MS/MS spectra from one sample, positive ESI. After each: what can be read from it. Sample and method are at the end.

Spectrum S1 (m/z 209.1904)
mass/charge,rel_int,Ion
209.1932,100.0,precursor
153.1273,52.6,C10H17O+
95.0859,30.4,C7H11+
125.0964,28.1,C8H13O+
135.1169,27.6,C10H15+
103.0758,18.9,
109.1027,17.9,C8H13+
133.0288,17.2,
192.1021,16.4,
83.0861,15.2,C6H11+
107.0870,13.6,C8H11+
85.1025,13.4,C6H13+
89.0612,10.8,
121.1028,9.0,C9H13+
-> Ion formula C14H25O+; adduct and structure open. It comes off at 305 s.

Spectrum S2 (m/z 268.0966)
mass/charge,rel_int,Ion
268.0966,100.0,precursor
212.1069,11.6,C14H14NO+
184.1120,4.2,C13H14N+
213.1105,1.9,
240.1014,1.1,C15H14NO2+
185.1157,0.6,
-> Ion formula C16H14NO3+; adduct and structure open. It comes off at 312 s.
Structure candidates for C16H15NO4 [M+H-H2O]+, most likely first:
Coumarin 343, O=C(O)c1cc2cc3c4c(c2oc1=O)CCCN4CCC3: 0.30
none of these: 0.70

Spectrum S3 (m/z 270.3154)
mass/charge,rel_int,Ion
270.3152,100.0,precursor
186.2215,10.8,C12H28N+
187.2250,1.7,
102.1280,1.7,C6H16N+
158.1902,1.3,C10H24N+
85.1017,0.8,C6H13+
184.2056,0.6,C12H26N+
-> Ion formula C18H40N+; adduct and structure open. Class: Organonitrogen compounds. It comes off at 315 s.

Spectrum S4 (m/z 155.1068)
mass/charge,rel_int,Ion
83.0861,100.0,C6H11+
113.9639,46.9,
131.9743,32.0,
90.9482,13.2,
84.0894,6.9,
115.9643,4.7,
83.0505,3.8,
111.0457,3.3,
108.9596,3.0,
84.9612,2.8,
126.9572,2.6,
133.9760,2.4,
-> Ion formula C9H15O2+; adduct and structure open. It comes off at 319 s.
Structure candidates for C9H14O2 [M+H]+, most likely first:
[(E)-hex-3-enyl] prop-2-enoate, C=CC(=O)OCCC=CCC: 0.21
none of these: 0.79

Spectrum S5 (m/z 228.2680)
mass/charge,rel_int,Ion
228.2685,100.0,precursor
116.1436,24.4,C7H18N+
117.1470,2.2,
95.0861,1.8,
83.0861,1.5,C6H11+
109.1014,1.4,
81.0712,0.9,
84.0901,0.9,
85.1025,0.9,
97.1025,0.7,
123.1178,0.6,
186.2242,0.6,
-> Ion formula C15H34N+; adduct and structure open. Class: Organonitrogen compounds. It comes off at 341 s.

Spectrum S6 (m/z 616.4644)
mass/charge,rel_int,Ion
89.0602,100.0,C4H9O2+
133.0859,53.0,C6H13O3+
85.1017,21.7,C6H13+
177.1121,18.1,C8H17O4+
117.0913,10.7,C6H13O2+
229.2195,7.6,C14H29O2+
87.0455,6.8,C4H7O2+
90.0645,4.8,
273.2456,4.6,C16H33O3+
141.1655,4.2,
599.4507,4.0,
221.1409,3.7,C10H21O5+
-> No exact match. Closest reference: Polidocanol, CCCCCCCCCCCCOCCOCCOCCOCCOCCOCCOCCOCCOCCO ([M+NH4]+ 600.4681), shifted by +15.9949 (+O). Formula C30H62O11, [M+NH4]+. Most simply an extra oxygen (hydroxylated or oxidized form), position undetermined. The link is tentative. It comes off at 362 s.

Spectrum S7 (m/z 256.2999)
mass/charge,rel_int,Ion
256.2997,100.0,precursor
144.1747,14.9,C9H22N+
145.1780,1.6,
140.0681,1.2,
232.9285,0.9,
186.2220,0.8,C12H28N+
250.9384,0.7,
84.9603,0.5,
176.9387,0.5,
-> Ion formula C17H38N+; adduct and structure open. Class: Organonitrogen compounds. It comes off at 363 s.

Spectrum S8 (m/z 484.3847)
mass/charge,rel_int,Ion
89.0602,100.0,C4H9O2+
133.0860,55.0,C6H13O3+
85.1017,24.1,C6H13+
177.1121,18.2,C8H17O4+
467.3573,12.8,C24H51O8+
327.2006,8.9,C14H31O8+
229.2161,7.2,C14H29O2+
141.1637,5.1,C10H21+
273.2427,4.6,
117.0913,4.5,C6H13O2+
134.0892,4.1,
468.3599,4.0,
185.1900,3.5,
90.0646,3.3,
-> Likely formula C24H50O8 ([M+NH4]+, ion C24H54NO8+). Class: Organooxygen compounds. It comes off at 364 s.
Structure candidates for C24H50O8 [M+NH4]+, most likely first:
CCCCCCCCCCOCCOCCOCCOCCOCCOCCOCCO: 0.50
none of these: 0.50

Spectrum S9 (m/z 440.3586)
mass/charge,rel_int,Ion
89.0602,100.0,C4H9O2+
133.0860,50.1,C6H13O3+
85.1017,24.2,C6H13+
423.3314,18.7,C22H47O7+
177.1121,14.9,C8H17O4+
283.1749,14.7,C12H27O7+
229.2161,8.5,C14H29O2+
424.3363,6.1,
134.0911,4.6,
90.0646,4.4,
273.2421,4.0,
87.0455,3.6,
117.0913,3.3,
83.0870,2.7,
-> Likely formula C22H46O7 ([M+NH4]+, ion C22H50NO7+). Class: Organooxygen compounds. It comes off at 365 s.
Structure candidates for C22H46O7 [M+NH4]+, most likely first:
CCCCCCCCCCOCCOCCOCCOCCOCCOCCO: 0.45
CC(C)CCCCCCCOCCOCCOCCOCCOCCOCCO: 0.06
none of these: 0.49

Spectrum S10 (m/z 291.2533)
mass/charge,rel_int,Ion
89.0602,100.0,
85.1017,27.8,C6H13+
151.0966,24.9,C6H15O4+
133.0860,17.2,
107.0718,5.4,C4H11O3+
90.0645,4.4,
-> Likely formula C16H34O4 ([M+H]+, ion C16H35O4+). Class: Organooxygen compounds. It comes off at 365 s.
Structure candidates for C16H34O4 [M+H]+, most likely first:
2-[2-(2-decoxyethoxy)ethoxy]ethanol, CCCCCCCCCCOCCOCCOCCO: 0.30
2-[2-[2-(8-methylnonoxy)ethoxy]ethoxy]ethanol, CC(C)CCCCCCCOCCOCCOCCO: 0.16
2-[2-[2-(7-methylnonoxy)ethoxy]ethoxy]ethanol, CCC(C)CCCCCCOCCOCCOCCO: 0.06
2-[2-[2-(3-methylnonoxy)ethoxy]ethoxy]ethanol, CCCCCCC(C)CCOCCOCCOCCO: 0.06
none of these: 0.42

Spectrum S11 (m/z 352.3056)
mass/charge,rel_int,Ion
89.0602,100.0,
133.0859,41.4,
195.1226,40.8,C8H19O5+
335.2787,33.6,C18H39O5+
85.1017,22.2,C6H13+
336.2829,9.6,
177.1119,9.0,
107.0705,7.2,C4H11O3+
151.0984,6.8,C6H15O4+
90.0636,4.7,
196.1259,4.5,
229.2157,3.8,
99.1181,2.7,
83.0868,2.6,
-> Likely formula C18H38O5 ([M+NH4]+, ion C18H42NO5+). It comes off at 367 s.
Structure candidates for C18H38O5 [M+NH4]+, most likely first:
2-[2-[2-(2-decoxyethoxy)ethoxy]ethoxy]ethanol, CCCCCCCCCCOCCOCCOCCOCCO: 0.37
2-[2-[2-[2-(8-methylnonoxy)ethoxy]ethoxy]ethoxy]ethanol, CC(C)CCCCCCCOCCOCCOCCOCCO: 0.05
none of these: 0.58

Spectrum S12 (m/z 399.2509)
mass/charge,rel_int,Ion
199.0728,100.0,C6H16O5P+
299.1610,36.5,C12H28O6P+
129.0561,26.0,
111.0455,25.6,
101.0974,20.7,C6H13O+
101.0609,20.2,
83.0869,20.2,C6H11+
98.9851,9.6,H4O4P+
143.0118,9.6,
147.0661,9.0,
85.1025,7.4,
89.0609,6.8,
200.0772,5.7,
376.4419,4.9,
-> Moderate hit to Tri(butoxyethyl)phosphate, CCCCOCCOP(=O)(OCCOCCCC)OCCOCCCC; C18H39O7P as [M+H]+. The formula is firmer than the structure. Class: Organic acids and derivatives > Organic phosphoric acids and derivatives. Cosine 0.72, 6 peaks. It comes off at 383 s.

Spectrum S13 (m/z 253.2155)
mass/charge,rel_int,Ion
95.0860,100.0,C7H11+
81.0705,73.1,C6H9+
109.1015,66.3,C8H13+
97.1017,34.1,C7H13+
83.0870,32.4,C6H11+
123.1170,27.3,C9H15+
217.1951,22.3,C16H25+
135.1187,19.4,C10H15+
121.1029,18.7,C9H13+
111.1171,16.8,C8H15+
207.2138,15.2,
137.1342,15.0,C10H17+
93.0713,14.7,C7H9+
103.0768,14.1,
-> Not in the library, but it fragments like FA 20:2 offset by -56.0626 = -C4H8. Formula C16H28O2, [M+H]+. Reads as C4H8 fewer (shorter chain). The scaffold is a hypothesis. It comes off at 384 s.

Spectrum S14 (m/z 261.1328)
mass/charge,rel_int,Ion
155.0702,100.0,C8H11O3+
261.1317,41.7,precursor
173.0808,24.5,C8H13O4+
111.0457,11.7,C6H7O2+
83.0497,9.9,C5H7O+
156.0761,9.5,
149.0251,8.6,
114.0929,8.4,
127.0773,6.6,C7H11O2+
129.0562,6.4,C6H9O3+
89.0610,4.9,C4H9O2+
217.1098,4.9,C10H17O5+
90.9780,2.5,
113.0610,2.5,
-> Ion formula C12H21O6+; adduct and structure open. May be an in-source fragment. It comes off at 385 s.

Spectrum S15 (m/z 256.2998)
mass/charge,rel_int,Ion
256.2997,100.0,precursor
144.1747,13.9,C9H22N+
145.1783,1.8,
140.0679,0.9,
186.2216,0.9,C12H28N+
95.0859,0.7,
215.2200,0.7,
250.9388,0.7,
109.1016,0.6,
214.2169,0.6,
232.9286,0.6,
81.0705,0.6,
176.9383,0.5,
-> Ion formula C17H38N+; adduct and structure open. Class: Organonitrogen compounds. It comes off at 386 s.

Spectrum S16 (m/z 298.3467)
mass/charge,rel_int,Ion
298.3466,100.0,precursor
186.2216,22.0,C12H28N+
187.2248,3.1,
102.1282,1.8,C6H16N+
123.0918,1.3,
214.2530,0.7,
184.2057,0.6,
85.1016,0.6,
-> Ion formula C20H44N+; adduct and structure open. Class: Organonitrogen compounds. It comes off at 386 s.

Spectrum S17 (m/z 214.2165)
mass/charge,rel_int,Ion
214.2165,100.0,precursor
130.1227,22.4,C7H16NO+
131.1263,2.0,
85.1018,1.9,C6H13+
116.1435,1.1,C7H18N+
176.9386,1.1,
84.9604,1.0,
144.1383,0.9,C8H18NO+
99.0808,0.7,
198.2211,0.6,
204.9329,0.6,
155.0707,0.6,
111.0444,0.5,
158.9281,0.5,
-> Likely formula C13H27NO ([M+H]+, ion C13H28NO+). It comes off at 390 s.

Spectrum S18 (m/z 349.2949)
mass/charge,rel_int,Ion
89.0602,100.0,
133.0860,35.3,
195.1228,20.9,C8H19O5+
85.1018,19.4,C6H13+
151.0965,7.8,C6H15O4+
107.0708,6.6,C4H11O3+
90.0645,5.7,
177.1149,5.5,
327.1892,3.8,
97.1026,3.1,
90.9780,2.7,
83.0867,2.5,
99.1181,2.2,
173.0710,2.0,
-> Likely formula C19H40O5 ([M+H]+, ion C19H41O5+). It comes off at 392 s.
Structure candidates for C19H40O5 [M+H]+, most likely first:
2-[2-[2-(2-undecoxyethoxy)ethoxy]ethoxy]ethanol, CCCCCCCCCCCOCCOCCOCCOCCO: 0.43
2-[2-[2-[2-(3-methyldecoxy)ethoxy]ethoxy]ethoxy]ethanol, CCCCCCCC(C)CCOCCOCCOCCOCCO: 0.06
2-[2-[2-[2-(2-methyldecoxy)ethoxy]ethoxy]ethoxy]ethanol, CCCCCCCCC(C)COCCOCCOCCOCCO: 0.05
2-[2-[2-[2-(9-methyldecoxy)ethoxy]ethoxy]ethoxy]ethanol, CC(C)CCCCCCCCOCCOCCOCCOCCO: 0.04
2-[2-[2-[2-(4-methyldecoxy)ethoxy]ethoxy]ethoxy]ethanol, CCCCCCC(C)CCCOCCOCCOCCOCCO: 0.03
none of these: 0.39

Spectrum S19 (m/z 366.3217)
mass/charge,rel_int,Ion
89.0602,100.0,
195.1227,44.2,C8H19O5+
133.0860,42.7,
349.2942,30.5,C19H41O5+
85.1017,16.7,C6H13+
177.1124,8.5,
107.0707,7.2,C4H11O3+
350.2986,7.1,
151.0966,6.4,C6H15O4+
90.0646,4.8,
196.1263,4.3,
243.2357,3.4,
97.1018,3.1,
134.0912,2.9,
-> Likely formula C19H40O5 ([M+NH4]+, ion C19H44NO5+). Class: Organooxygen compounds. It comes off at 394 s.
Structure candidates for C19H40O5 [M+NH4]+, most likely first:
2-[2-[2-(2-undecoxyethoxy)ethoxy]ethoxy]ethanol, CCCCCCCCCCCOCCOCCOCCOCCO: 0.49
none of these: 0.51

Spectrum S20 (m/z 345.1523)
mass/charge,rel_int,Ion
345.1519,100.0,precursor
155.0723,11.5,C8H11O3+
283.2278,10.4,
173.0831,7.7,C8H13O4+
151.0883,5.4,
217.1089,2.2,C10H17O5+
111.0452,2.0,C6H7O2+
250.9426,1.8,
89.0607,1.7,C4H9O2+
123.0928,1.6,
80.9490,1.3,
87.0461,1.2,C4H7O2+
129.0559,1.2,C6H9O3+
82.9098,1.2,
-> Ion formula C14H26NaO8+; adduct and structure open. Class: Fatty Acyls. Another ion of the same compound would help confirm this. It comes off at 402 s.

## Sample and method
Mass spectrometer: Q Exactive
Study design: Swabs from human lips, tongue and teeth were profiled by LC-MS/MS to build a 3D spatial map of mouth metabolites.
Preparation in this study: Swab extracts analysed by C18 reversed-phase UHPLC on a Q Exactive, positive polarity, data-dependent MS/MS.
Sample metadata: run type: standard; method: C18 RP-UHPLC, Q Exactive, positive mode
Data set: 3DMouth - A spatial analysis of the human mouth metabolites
Keywords: Human, Swab, Mouth, Teeth
